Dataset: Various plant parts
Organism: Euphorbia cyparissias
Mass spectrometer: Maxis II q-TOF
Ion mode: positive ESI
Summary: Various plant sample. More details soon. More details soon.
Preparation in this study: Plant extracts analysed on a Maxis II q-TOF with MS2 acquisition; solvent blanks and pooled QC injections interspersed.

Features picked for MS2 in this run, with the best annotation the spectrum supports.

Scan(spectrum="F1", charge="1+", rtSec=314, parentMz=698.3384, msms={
    265.157: (250, "C19H21O+"),
    283.168: (365, "C19H23O2+"),
    293.153: (485, "C20H21O2+"),
    311.163: (1000, "C20H23O3+"),
    312.164: 129,
    325.179: (112, "C21H25O3+"),
    329.173: (297, "C20H25O4+"),
    353.172: (253, "C22H25O4+"),
    371.185: (507, "C22H27O5+"),
    389.191: 82,
    399.214: (113, "C24H31O5+"),
    413.192: 164,
    431.204: (122, "C24H31O7+"),
    441.223: 128,
    459.237: (225, "C26H35O7+"),
    501.249: (158, "C28H37O8+"),
    561.266: (89, "C30H41O10+"),
    621.286: (148, "C32H45O12+ (C2H7NO2 lost)")
})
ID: Likely formula C34H48O14 ([M+NH4]+, ion C34H52NO14+). Estimated probability 0.97.

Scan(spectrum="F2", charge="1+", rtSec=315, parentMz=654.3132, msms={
    249.164: (242, "C19H21+"),
    267.174: (496, "C19H23O+"),
    277.158: (710, "C20H21O+"),
    285.185: (424, "C19H25O2+"),
    295.169: (1000, "C20H23O2+"),
    296.174: 134,
    309.183: (111, "C21H25O2+"),
    313.178: (330, "C20H25O3+"),
    327.196: (162, "C21H27O3+"),
    337.178: (485, "C22H25O3+"),
    355.188: (557, "C22H27O4+"),
    387.216: (118, "C23H31O5+"),
    397.201: (382, "C24H29O5+"),
    415.209: (376, "C24H31O6+"),
    457.219: (288, "C26H33O7+"),
    475.232: (192, "C26H35O8+"),
    517.240: (186, "C28H37O9+"),
    577.259: 127
})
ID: Likely formula C32H44O13 ([M+NH4]+, ion C32H48NO13+). Estimated probability 1.00.

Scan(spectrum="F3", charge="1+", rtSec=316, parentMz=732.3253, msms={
    105.034: (256, "C7H5O+"),
    265.158: (314, "C19H21O+"),
    283.168: (327, "C19H23O2+"),
    293.152: (1000, "C20H21O2+"),
    311.163: (953, "C20H23O3+"),
    329.174: (218, "C20H25O4+"),
    353.175: (666, "C22H25O4+"),
    371.185: (503, "C22H27O5+"),
    413.196: (750, "C24H29O6+"),
    431.207: (594, "C24H31O7+"),
    473.216: (500, "C26H33O8+"),
    533.236: (414, "C28H37O10+"),
    535.234: (176, "C31H35O8+"),
    593.259: (366, "C30H41O12+"),
    595.255: (230, "C33H39O10+"),
    637.263: (240, "C35H41O11+ (C2H9NO3 lost)"),
    655.273: (320, "C35H43O12+ (C2H7NO2 lost)"),
    732.322: (434, "precursor")
})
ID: Likely formula C37H46O14 ([M+NH4]+, ion C37H50NO14+). Estimated probability 1.00.

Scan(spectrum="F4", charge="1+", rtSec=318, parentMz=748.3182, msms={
    105.033: (569, "C7H5O+"),
    263.141: (113, "C19H19O+"),
    281.152: (413, "C19H21O2+"),
    291.136: 109,
    299.163: (336, "C19H23O3+"),
    309.147: (661, "C20H21O3+"),
    310.149: 90,
    327.157: (1000, "C20H23O4+"),
    328.162: 112,
    345.168: (121, "C20H25O5+"),
    369.168: (440, "C22H25O5+"),
    387.179: (357, "C22H27O6+"),
    429.191: (179, "C24H29O7+"),
    431.184: (104, "C27H27O5+"),
    491.208: 175,
    551.229: 197,
    611.246: (152, "C33H39O11+"),
    671.266: (133, "C35H43O13+ (C2H7NO2 lost)")
})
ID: Likely formula C37H46O15 ([M+NH4]+, ion C37H50NO15+). Estimated probability 0.97.

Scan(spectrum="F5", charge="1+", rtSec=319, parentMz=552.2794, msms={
    123.081: (108, "C8H11O+"),
    161.096: 34,
    171.080: (76, "C12H11O+"),
    189.088: 41,
    249.110: (169, "C14H17O4+"),
    267.171: 178,
    285.179: 86,
    295.165: 313,
    296.169: 48,
    313.177: (241, "C20H25O3+"),
    337.123: 40,
    345.209: (52, "C21H29O4+"),
    355.187: 181,
    373.198: 39,
    415.208: (1000, "C24H31O6+"),
    416.213: 90,
    433.220: (77, "C24H33O7+"),
    475.235: 34
})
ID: Likely formula C28H38O10 ([M+NH4]+, ion C28H42NO10+). Estimated probability 0.98.
Ranked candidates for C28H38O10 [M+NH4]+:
- C=C1C(OC(C)=O)CC(=O)C(C)(C)C=CC(C)C(=O)C2(OC(C)=O)CC(C)C(OC(C)=O)C2C1OC(C)=O, p=0.12
- CC(=O)OC1C(=O)C(C)=CC23OC2(CC(C)C3OC(C)=O)C(OC(C)=O)C(C)C(OC(C)=O)C2C1C2(C)C, p=0.08
- none of these, p=0.80

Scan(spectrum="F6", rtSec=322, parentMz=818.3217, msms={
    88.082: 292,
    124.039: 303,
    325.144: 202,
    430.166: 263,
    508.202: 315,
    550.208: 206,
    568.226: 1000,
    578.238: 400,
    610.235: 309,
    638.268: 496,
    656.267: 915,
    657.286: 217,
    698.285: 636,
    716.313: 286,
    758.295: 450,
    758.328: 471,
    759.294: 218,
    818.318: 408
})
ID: No annotation.

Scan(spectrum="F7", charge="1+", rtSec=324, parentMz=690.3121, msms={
    105.033: (757, "C7H5O+"),
    265.158: (286, "C19H21O+"),
    283.167: (373, "C19H23O2+"),
    293.151: (305, "C20H21O2+"),
    301.181: (136, "C19H25O3+"),
    311.163: (1000, "C20H23O3+"),
    312.166: 109,
    329.175: (414, "C20H25O4+"),
    330.177: 106,
    343.187: 106,
    353.171: 103,
    371.184: (352, "C22H27O5+"),
    389.197: (109, "C22H29O6+"),
    431.204: (191, "C24H31O7+"),
    433.202: (100, "C27H29O5+"),
    493.219: (146, "C29H33O7+"),
    553.245: (183, "C31H37O9+"),
    613.261: (371, "C33H41O11+ (C2H7NO2 lost)")
})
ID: Likely formula C35H44O13 ([M+NH4]+, ion C35H48NO13+). Estimated probability 0.98.

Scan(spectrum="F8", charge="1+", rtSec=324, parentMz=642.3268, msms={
    105.033: (245, "C7H5O+"),
    107.085: (154, "C8H11+"),
    135.080: (196, "C9H11O+"),
    145.065: (134, "C10H9O+"),
    163.074: 366,
    185.134: (174, "C14H17+"),
    191.067: 370,
    213.125: 387,
    241.119: 146,
    267.133: 212,
    281.153: (499, "C19H21O2+"),
    291.138: (157, "C20H19O2+"),
    309.145: 735,
    327.158: (1000, "C20H23O4+"),
    328.161: 205,
    445.293: (686, "C27H41O5+"),
    449.193: (193, "C27H29O6+"),
    463.302: 247
})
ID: Ion formula C35H48NO10+; adduct and structure open. Class: Prenol lipids. Estimated probability 0.99.

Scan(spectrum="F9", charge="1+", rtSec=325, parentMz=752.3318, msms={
    105.033: (122, "C7H5O+"),
    265.158: (242, "C19H21O+"),
    283.169: (353, "C19H23O2+"),
    293.153: (409, "C20H21O2+"),
    311.163: (757, "C20H23O3+"),
    312.165: 103,
    329.173: (271, "C20H25O4+"),
    343.188: (223, "C21H27O4+"),
    353.173: (277, "C22H25O4+"),
    371.183: (555, "C22H27O5+"),
    389.194: (118, "C22H29O6+"),
    413.195: (181, "C24H29O6+"),
    431.205: (538, "C24H31O7+"),
    491.226: (1000, "C26H35O9+"),
    492.229: 127,
    553.241: (118, "C31H37O9+"),
    613.263: (457, "C33H41O11+"),
    717.286: (99, "C40H45O12+ (H2O + NH3 lost)")
})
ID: Likely formula C40H46O13 ([M+NH4]+, ion C40H50NO13+). Estimated probability 0.96.

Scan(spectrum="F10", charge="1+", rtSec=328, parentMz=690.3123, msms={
    105.033: (788, "C7H5O+"),
    265.158: (335, "C19H21O+"),
    283.167: (447, "C19H23O2+"),
    293.153: (432, "C20H21O2+"),
    301.178: (156, "C19H25O3+"),
    311.163: (1000, "C20H23O3+"),
    312.170: (104, "C20H24O3+•"),
    329.173: (347, "C20H25O4+"),
    353.177: (168, "C22H25O4+"),
    371.184: (383, "C22H27O5+"),
    405.205: (99, "C26H29O4+"),
    431.206: (224, "C24H31O7+"),
    433.201: (161, "C27H29O5+"),
    451.213: (99, "C27H31O6+"),
    493.218: (171, "C21H35NO12+•"),
    553.245: (157, "C31H37O9+"),
    613.264: (523, "C33H41O11+ (C2H7NO2 lost)"),
    655.267: 159
})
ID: Likely formula C35H44O13 ([M+NH4]+, ion C35H48NO13+). Estimated probability 0.99.

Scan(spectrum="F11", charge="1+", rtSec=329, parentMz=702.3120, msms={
    105.033: (403, "C7H5O+"),
    124.039: 811,
    263.092: (353, "C14H15O5+"),
    265.158: (360, "C19H21O+"),
    281.153: (769, "C19H21O2+"),
    283.169: (429, "C19H23O2+"),
    293.152: (457, "C20H21O2+"),
    299.164: (742, "C19H23O3+"),
    309.147: (645, "C20H21O3+"),
    311.164: (417, "C20H23O3+"),
    327.158: (1000, "C20H23O4+"),
    341.173: (505, "C21H25O4+"),
    369.169: (432, "C22H25O5+"),
    387.180: (476, "C22H27O6+"),
    401.193: (351, "C23H29O6+"),
    489.211: (776, "C26H33O9+"),
    563.248: (597, "C29H39O11+"),
    702.306: (547, "precursor")
})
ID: Ion formula C36H48NO13+; adduct and structure open. Estimated probability 0.96.

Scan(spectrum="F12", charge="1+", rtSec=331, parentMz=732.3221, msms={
    105.032: (460, "C7H5O+"),
    177.054: (341, "C10H9O3+"),
    265.157: (379, "C19H21O+"),
    275.142: (158, "C20H19O+"),
    283.169: (330, "C19H23O2+"),
    293.152: (872, "C20H21O2+"),
    311.163: (1000, "C20H23O3+"),
    329.172: 294,
    353.173: (506, "C22H25O4+"),
    371.184: (561, "C22H27O5+"),
    413.196: (334, "C24H29O6+"),
    431.204: (232, "C24H31O7+"),
    493.219: (248, "C29H33O7+"),
    533.235: (230, "C28H37O10+"),
    535.232: (197, "C31H35O8+"),
    577.237: (172, "C25H39NO14+•"),
    595.250: (215, "C33H39O10+"),
    655.273: (210, "C35H43O12+ (C2H7NO2 lost)")
})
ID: Likely formula C37H46O14 ([M+NH4]+, ion C37H50NO14+). Estimated probability 0.98.

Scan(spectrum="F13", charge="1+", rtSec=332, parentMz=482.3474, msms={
    93.069: (756, "C7H9+"),
    95.086: (730, "C7H11+"),
    101.059: (588, "C5H9O2+"),
    105.069: (842, "C8H9+"),
    107.084: (676, "C8H11+"),
    109.100: (586, "C8H13+"),
    119.084: 625,
    133.101: (1000, "C10H13+"),
    135.117: (771, "C10H15+"),
    145.101: (868, "C11H13+"),
    147.116: (688, "C11H15+"),
    159.116: (899, "C12H15+"),
    161.132: (780, "C12H17+"),
    173.133: (560, "C13H17+"),
    185.131: 597,
    379.292: 554,
    397.310: 540,
    482.348: (546, "precursor")
})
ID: Ion formula C27H48NO6+; adduct and structure open. Estimated probability 0.99.

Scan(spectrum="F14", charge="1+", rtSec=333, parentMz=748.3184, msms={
    105.034: (634, "C7H5O+"),
    281.154: (412, "C19H21O2+"),
    291.137: (156, "C20H19O2+"),
    299.162: (217, "C19H23O3+"),
    309.145: 779,
    327.157: (1000, "C20H23O4+"),
    341.172: 196,
    369.168: (480, "C22H25O5+"),
    387.181: (296, "C22H27O6+"),
    429.191: (324, "C24H29O7+"),
    431.182: (182, "C27H27O5+"),
    489.208: (214, "C26H33O9+"),
    491.210: (307, "C22H35O12+"),
    549.234: (397, "C28H37O11+"),
    551.226: (490, "C31H35O9+"),
    611.247: (433, "C33H39O11+"),
    671.266: (385, "C35H43O13+ (C2H7NO2 lost)"),
    713.277: (359, "C37H45O14+ (H2O + NH3 lost)")
})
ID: Likely formula C37H46O15 ([M+NH4]+, ion C37H50NO15+). Class: Carboxylic acids and derivatives. Estimated probability 0.98.

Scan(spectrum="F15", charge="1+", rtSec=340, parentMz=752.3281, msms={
    105.033: (484, "C7H5O+"),
    265.157: (185, "C19H21O+"),
    283.168: (381, "C19H23O2+"),
    293.152: (530, "C20H21O2+"),
    311.162: (1000, "C20H23O3+"),
    329.173: (423, "C20H25O4+"),
    353.174: (226, "C22H25O4+"),
    371.184: (486, "C22H27O5+"),
    389.196: (127, "C22H29O6+"),
    413.193: 161,
    431.206: (377, "C24H31O7+"),
    433.201: (146, "C27H29O5+"),
    491.225: (665, "C26H35O9+"),
    493.219: (269, "C29H33O7+"),
    553.240: (379, "C31H37O9+"),
    613.263: (239, "C33H41O11+"),
    675.279: (129, "C38H43O11+ (C2H7NO2 lost)"),
    717.290: (138, "C40H45O12+ (H2O + NH3 lost)")
})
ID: Likely formula C40H46O13 ([M+NH4]+, ion C40H50NO13+). Estimated probability 0.97.

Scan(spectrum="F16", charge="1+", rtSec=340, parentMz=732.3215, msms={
    105.034: (367, "C7H5O+"),
    177.052: 152,
    265.159: (226, "C19H21O+"),
    283.167: (214, "C19H23O2+"),
    293.151: 624,
    311.163: (1000, "C20H23O3+"),
    312.166: 128,
    325.182: (178, "C21H25O3+"),
    329.173: (231, "C20H25O4+"),
    353.173: (432, "C22H25O4+"),
    371.183: (381, "C22H27O5+"),
    413.192: 354,
    431.204: (169, "C24H31O7+"),
    473.214: (135, "C26H33O8+"),
    493.220: (214, "C29H33O7+"),
    533.239: (164, "C28H37O10+"),
    535.226: (222, "C23H37NO13+•"),
    655.275: (140, "C35H43O12+ (C2H7NO2 lost)")
})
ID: Ion formula C37H50NO14+; adduct and structure open. Estimated probability 1.00.

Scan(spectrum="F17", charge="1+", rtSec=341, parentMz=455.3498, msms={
    95.084: 97,
    107.084: 133,
    109.100: (181, "C8H13+"),
    121.099: 95,
    125.096: (250, "C8H13O+"),
    133.100: (202, "C10H13+"),
    135.116: (241, "C10H15+"),
    147.115: 132,
    149.131: 138,
    161.131: (128, "C12H17+"),
    171.117: (94, "C13H15+"),
    173.131: 115,
    175.145: 192,
    187.150: 233,
    419.333: (336, "C30H43O+ (2 H2O lost)"),
    437.339: (482, "C30H45O2+ (H2O lost)"),
    438.333: 121,
    455.351: (1000, "precursor")
})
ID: Ion formula C30H47O3+; adduct and structure open. Estimated probability 0.98.

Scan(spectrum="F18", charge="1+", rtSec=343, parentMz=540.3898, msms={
    81.070: (500, "C6H9+"),
    93.070: (617, "C7H9+"),
    95.085: (654, "C7H11+"),
    105.069: (583, "C8H9+"),
    107.086: (1000, "C8H11+"),
    109.101: (742, "C8H13+"),
    119.085: (786, "C9H11+"),
    121.101: (910, "C9H13+"),
    125.096: (708, "C8H13O+"),
    133.101: (882, "C10H13+"),
    135.116: (709, "C10H15+"),
    145.101: (668, "C11H13+"),
    147.116: (613, "C11H15+"),
    157.100: (573, "C12H13+"),
    159.116: (892, "C12H15+"),
    161.130: 501,
    175.147: (635, "C13H19+"),
    540.388: (499, "precursor")
})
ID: Ion formula C30H54NO7+; adduct and structure open. Estimated probability 0.95.

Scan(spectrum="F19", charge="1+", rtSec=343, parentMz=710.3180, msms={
    105.033: (835, "C7H5O+"),
    265.158: (308, "C19H21O+"),
    283.169: (863, "C19H23O2+"),
    293.151: 298,
    301.177: 221,
    311.163: (1000, "C20H23O3+"),
    329.172: (677, "C20H25O4+"),
    343.191: (331, "C21H27O4+"),
    371.183: (407, "C22H27O5+"),
    389.195: (179, "C22H29O6+"),
    431.207: (203, "C24H31O7+"),
    433.197: (292, "C19H31NO10+•"),
    451.210: (292, "C27H31O6+"),
    493.221: (331, "C29H33O7+"),
    511.229: (257, "C29H35O8+"),
    553.238: 276,
    571.254: (520, "C31H39O10+"),
    675.279: (174, "C38H43O11+ (H2O + NH3 lost)")
})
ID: Ion formula C38H48NO12+; adduct and structure open. Estimated probability 0.99.

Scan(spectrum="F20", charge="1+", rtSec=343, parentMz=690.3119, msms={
    105.034: (629, "C7H5O+"),
    247.139: 107,
    253.119: 108,
    265.158: (266, "C19H21O+"),
    283.167: 484,
    293.154: (409, "C20H21O2+"),
    301.178: (167, "C19H25O3+"),
    311.164: (1000, "C20H23O3+"),
    312.165: 100,
    329.172: (619, "C20H25O4+"),
    343.184: 100,
    353.176: (158, "C22H25O4+"),
    371.184: (461, "C22H27O5+"),
    389.194: (131, "C22H29O6+"),
    431.205: (246, "C24H31O7+"),
    433.198: (143, "C27H29O5+"),
    493.221: (159, "C29H33O7+"),
    553.242: (133, "C31H37O9+")
})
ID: Likely formula C35H44O13 ([M+NH4]+, ion C35H48NO13+). Estimated probability 0.97.

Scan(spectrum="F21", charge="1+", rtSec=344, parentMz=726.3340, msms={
    237.127: (196, "C17H17O+"),
    265.160: (278, "C19H21O+"),
    283.171: (266, "C19H23O2+"),
    293.151: 874,
    311.162: (1000, "C20H23O3+"),
    312.166: 153,
    325.179: (189, "C21H25O3+"),
    329.175: (273, "C20H25O4+"),
    353.174: (578, "C22H25O4+"),
    367.184: 151,
    371.182: (362, "C29H23+"),
    385.202: (160, "C23H29O5+"),
    413.193: (604, "C24H29O6+"),
    427.207: 146,
    431.202: 234,
    445.218: 224,
    473.218: (347, "C26H33O8+"),
    487.234: (494, "C27H35O8+")
})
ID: Ion formula C35H52NO15+; adduct and structure open. Estimated probability 0.98.

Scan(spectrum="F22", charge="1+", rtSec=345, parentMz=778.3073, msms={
    105.033: (644, "C7H5O+"),
    106.027: 141,
    124.039: (1000, "C6H6NO2+"),
    265.158: (514, "C19H21O+"),
    283.168: (503, "C19H23O2+"),
    293.151: 658,
    311.163: (654, "C20H23O3+"),
    353.173: (568, "C22H25O4+"),
    431.206: (167, "C24H31O7+"),
    434.203: (135, "C19H32NO10+"),
    476.204: 251,
    494.222: (130, "C21H36NO12+"),
    598.247: 196,
    616.252: (138, "C35H38NO9+"),
    658.257: (166, "C34H42O13+•"),
    676.274: (130, "C37H42NO11+"),
    718.285: (574, "C39H44NO12+ (C2H4O2 lost)"),
    778.301: (524, "precursor")
})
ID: Likely formula C41H47NO14 ([M+H]+, ion C41H48NO14+). Estimated probability 0.92.
Ranked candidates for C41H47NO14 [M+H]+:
- Kansuinin e, C=C1C(OC(C)=O)C(OC(=O)c2ccccc2)C(OC(=O)c2cccnc2)C(C)(C)C2OC2C(C)C(=O)C2(OC(C)=O)CC(C)C(OC(C)=O)C2C1OC(C)=O, p=0.10
- none of these, p=0.90

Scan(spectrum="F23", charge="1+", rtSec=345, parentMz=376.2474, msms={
    109.103: 79,
    123.115: 67,
    163.114: 55,
    173.111: 53,
    189.092: (63, "C12H13O2+"),
    191.108: (382, "C12H15O2+"),
    203.107: (121, "C13H15O2+"),
    215.146: 81,
    225.162: (66, "C17H21+"),
    229.121: (60, "C15H17O2+"),
    241.156: 68,
    243.137: (257, "C16H19O2+"),
    257.152: (97, "C17H21O2+"),
    271.203: 167,
    281.189: (252, "C20H25O+ (C2H9NO3 lost)"),
    282.193: 54,
    299.199: (1000, "C20H27O2+ (C2H7NO2 lost)"),
    300.206: 127
})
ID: Likely formula C22H30O4 ([M+NH4]+, ion C22H34NO4+). Estimated probability 0.97.

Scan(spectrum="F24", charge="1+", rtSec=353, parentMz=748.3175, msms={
    105.033: (539, "C7H5O+"),
    263.142: (212, "C19H19O+"),
    281.153: (538, "C19H21O2+"),
    291.136: (235, "C20H19O2+"),
    299.162: (231, "C19H23O3+"),
    309.147: (839, "C20H21O3+"),
    327.157: (870, "C20H23O4+"),
    341.173: (335, "C21H25O4+"),
    351.157: (196, "C22H23O4+"),
    369.168: (583, "C22H25O5+"),
    387.180: (369, "C22H27O6+"),
    401.195: (204, "C23H29O6+"),
    429.189: (330, "C24H29O7+"),
    549.229: (354, "C28H37O11+"),
    551.222: (225, "C23H37NO14+•"),
    671.268: (194, "C35H43O13+ (C2H7NO2 lost)"),
    713.279: (1000, "C37H45O14+ (H2O + NH3 lost)"),
    714.280: 254
})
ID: Ion formula C37H50NO15+; adduct and structure open. Estimated probability 1.00.

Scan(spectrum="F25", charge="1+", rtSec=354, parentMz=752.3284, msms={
    105.033: (476, "C7H5O+"),
    265.157: (199, "C19H21O+"),
    283.168: (346, "C19H23O2+"),
    293.153: (537, "C20H21O2+"),
    311.163: (1000, "C20H23O3+"),
    329.173: (368, "C20H25O4+"),
    353.173: (258, "C22H25O4+"),
    371.184: (426, "C22H27O5+"),
    389.193: (172, "C22H29O6+"),
    413.195: (190, "C24H29O6+"),
    431.206: (360, "C24H31O7+"),
    433.202: (150, "C27H29O5+"),
    491.226: (732, "C26H35O9+"),
    493.220: (307, "C29H33O7+"),
    553.240: (383, "C31H37O9+"),
    595.254: (150, "C33H39O10+"),
    613.263: (233, "C33H41O11+"),
    717.289: (224, "C40H45O12+ (H2O + NH3 lost)")
})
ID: Likely formula C40H46O13 ([M+NH4]+, ion C40H50NO13+). Estimated probability 0.97.

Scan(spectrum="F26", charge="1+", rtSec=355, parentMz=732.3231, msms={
    105.033: (442, "C7H5O+"),
    265.157: (228, "C19H21O+"),
    283.169: (320, "C19H23O2+"),
    293.154: (646, "C20H21O2+"),
    311.163: (1000, "C20H23O3+"),
    312.164: 135,
    325.177: (128, "C21H25O3+"),
    329.174: (259, "C20H25O4+"),
    353.173: (414, "C22H25O4+"),
    371.182: (519, "C29H23+"),
    413.193: (289, "C24H29O6+"),
    415.191: (113, "C27H27O4+"),
    431.207: (183, "C24H31O7+"),
    473.214: (135, "C26H33O8+"),
    493.219: (222, "C29H33O7+"),
    535.231: (216, "C31H35O8+"),
    595.243: (133, "C32H37NO10+•"),
    655.274: (160, "C35H43O12+ (C2H7NO2 lost)")
})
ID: Likely formula C37H46O14 ([M+NH4]+, ion C37H50NO14+). Estimated probability 0.98.

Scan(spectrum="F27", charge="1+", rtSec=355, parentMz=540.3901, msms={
    93.070: (596, "C7H9+"),
    95.085: (590, "C7H11+"),
    105.069: (489, "C8H9+"),
    107.085: (1000, "C8H11+"),
    109.101: (606, "C8H13+"),
    119.085: (466, "C9H11+"),
    121.101: (437, "C9H13+"),
    125.095: (617, "C8H13O+"),
    131.085: (423, "C10H11+"),
    133.101: (624, "C10H13+"),
    135.116: (649, "C10H15+"),
    145.100: (718, "C11H13+"),
    147.116: (627, "C11H15+"),
    159.116: (793, "C12H15+"),
    161.132: (508, "C12H17+"),
    173.132: (543, "C13H17+"),
    175.148: (541, "C13H19+"),
    187.147: (395, "C14H19+")
})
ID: Likely formula C30H50O7 ([M+NH4]+, ion C30H54NO7+). Estimated probability 0.90.

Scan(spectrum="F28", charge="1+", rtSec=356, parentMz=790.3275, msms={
    105.033: (604, "C7H5O+"),
    263.141: (316, "C19H19O+"),
    281.154: (647, "C19H21O2+"),
    291.134: 365,
    299.164: (274, "C19H23O3+"),
    309.147: (1000, "C20H21O3+"),
    323.165: (257, "C21H23O3+"),
    327.157: (780, "C20H23O4+"),
    351.155: 286,
    369.170: (653, "C22H25O5+"),
    387.183: 299,
    401.199: 247,
    411.183: 238,
    429.187: 405,
    551.225: (279, "C31H35O9+"),
    593.235: (261, "C33H37O10+"),
    653.257: (228, "C35H41O12+"),
    713.282: (294, "C37H45O14+ (C2H7NO2 lost)")
})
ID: Ion formula C39H52NO16+; adduct and structure open. Estimated probability 1.00.

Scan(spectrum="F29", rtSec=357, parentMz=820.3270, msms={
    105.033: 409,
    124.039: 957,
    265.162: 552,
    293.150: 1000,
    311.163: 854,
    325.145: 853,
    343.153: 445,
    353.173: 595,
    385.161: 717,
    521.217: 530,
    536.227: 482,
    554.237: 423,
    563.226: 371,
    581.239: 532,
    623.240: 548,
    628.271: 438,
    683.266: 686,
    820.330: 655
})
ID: Unassigned.
